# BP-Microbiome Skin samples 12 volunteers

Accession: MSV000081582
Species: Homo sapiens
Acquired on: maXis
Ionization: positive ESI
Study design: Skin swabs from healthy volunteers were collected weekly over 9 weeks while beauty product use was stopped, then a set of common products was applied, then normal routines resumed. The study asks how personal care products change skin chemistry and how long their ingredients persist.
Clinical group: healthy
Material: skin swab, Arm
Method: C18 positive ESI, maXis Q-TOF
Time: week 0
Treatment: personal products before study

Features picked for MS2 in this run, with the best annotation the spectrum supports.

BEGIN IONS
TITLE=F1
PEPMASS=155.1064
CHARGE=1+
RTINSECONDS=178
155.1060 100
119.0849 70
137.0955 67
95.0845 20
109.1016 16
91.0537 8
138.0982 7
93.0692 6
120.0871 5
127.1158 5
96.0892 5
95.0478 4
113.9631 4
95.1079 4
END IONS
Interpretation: The ion is C9H15O2+.
Peak formulas, by exact mass: 155.1060 = C9H15O2+ (precursor); 137.0955 = C9H13O+ loss of H2O; 119.0849 = C9H11+ loss of 2 H2O; 109.1016 = C8H13+ loss of CH2O2; 95.0845 = C7H11+ loss of C2H4O2; 95.0478 = C6H7O+ loss of C3H8O; 93.0692 = C7H9+ loss of C2H6O2; 91.0537 = C7H7+ loss of C2H8O2

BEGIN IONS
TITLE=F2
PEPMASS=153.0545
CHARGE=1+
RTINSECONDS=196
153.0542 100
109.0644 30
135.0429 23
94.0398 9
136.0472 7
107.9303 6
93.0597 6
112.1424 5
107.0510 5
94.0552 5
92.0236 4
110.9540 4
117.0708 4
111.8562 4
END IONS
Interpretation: Likely formula C8H8O3 ([M+H]+, ion C8H9O3+).
Peak formulas, by exact mass: 153.0542 = C8H9O3+ (precursor); 135.0429 = C8H7O2+ loss of H2O; 109.0644 = C7H9O+ loss of CO2
Chance of each structure for C8H8O3 [M+H]+: P-Anisic acid, COc1ccc(C(=O)O)cc1 (0.39); other (0.61)

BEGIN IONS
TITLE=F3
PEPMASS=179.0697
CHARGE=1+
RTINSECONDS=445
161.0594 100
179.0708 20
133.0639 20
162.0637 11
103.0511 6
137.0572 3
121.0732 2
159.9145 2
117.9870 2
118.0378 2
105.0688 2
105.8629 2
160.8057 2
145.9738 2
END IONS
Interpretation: [M+H]+ of 4-Methoxycinnamic acid (C10H10O3); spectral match. c1(OC)ccc(C=CC(=O)O)cc1 The isomer 3-Methoxycinnamic acid (COc1cccc(C=CC(=O)O)c1) fits about as well. Belongs to Phenylpropanoids and polyketides / Cinnamic acids and derivatives.
Peak formulas, by exact mass: 179.0708 = C10H11O3+ (precursor); 161.0594 = C10H9O2+ loss of H2O; 133.0639 = C9H9O+ loss of CH2O2; 105.0688 = C8H9+ loss of C2H2O3

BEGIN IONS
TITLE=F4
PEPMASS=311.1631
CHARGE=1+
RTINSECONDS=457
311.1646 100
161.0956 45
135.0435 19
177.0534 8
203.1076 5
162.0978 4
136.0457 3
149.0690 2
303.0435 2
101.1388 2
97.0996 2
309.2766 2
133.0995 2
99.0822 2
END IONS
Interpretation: C20H22O3, seen as [M+H]+; assigned to Avobenzone, COc1ccc(C(=O)CC(=O)c2ccc(C(C)(C)C)cc2)cc1. Class: Linear 1,3-diarylpropanoids.
Peak formulas, by exact mass: 311.1646 = C20H23O3+ (precursor); 203.1076 = C13H15O2+ (piece *C(=O)CC(=O)c1ccc(C(C)(C)C)cc1); 177.0534 = C10H9O3+ (piece *C(=O)CC(=O)c1ccc(OC)cc1); 161.0956 = C11H13O+ (piece *C(=O)c1ccc(C(C)(C)C)cc1); 135.0435 = C8H7O2+ methylenedioxybenzyl or methoxybenzoyl; 97.0996 = C7H13+
Chance of each structure for C20H22O3 [M+H]+: Avobenzone, COc1ccc(C(=O)CC(=O)c2ccc(C(C)(C)C)cc2)cc1 (0.93); other (0.07)
